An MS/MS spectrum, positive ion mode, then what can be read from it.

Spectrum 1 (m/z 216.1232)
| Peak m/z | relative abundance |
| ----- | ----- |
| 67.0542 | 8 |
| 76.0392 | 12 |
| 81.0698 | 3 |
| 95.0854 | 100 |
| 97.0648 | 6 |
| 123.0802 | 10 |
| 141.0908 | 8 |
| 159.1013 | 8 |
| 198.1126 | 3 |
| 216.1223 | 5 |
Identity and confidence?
Level 3: related to the [M+H]+ ion of N-Heptanoylglycine, CCCCCCC(=O)NCC(=O)O, with +CO (+27.9949 Da). Formula C10H17NO4, [M+H]+. The link is tentative. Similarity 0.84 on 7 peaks. RT = 211 s.
Assigned peaks: m/z 67.0542 C5H7+; m/z 76.0392 C2H6NO2+; m/z 95.0854 C7H11+; m/z 97.0648 C6H9O+; m/z 123.0802 C8H11O+; m/z 141.0908 C8H13O2+; m/z 216.1223 C10H18NO4+ (precursor)

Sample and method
Organism: Mus musculus
Acquired on: Q Exactive
Preparation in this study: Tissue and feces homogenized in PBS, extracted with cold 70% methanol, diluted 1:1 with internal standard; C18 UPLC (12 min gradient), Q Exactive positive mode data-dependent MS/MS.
Genotype: heterozygous Baat knockout
Material: feces
Extract: 70% methanol
Dataset: BAAT knockout mouse metabolome
Accession: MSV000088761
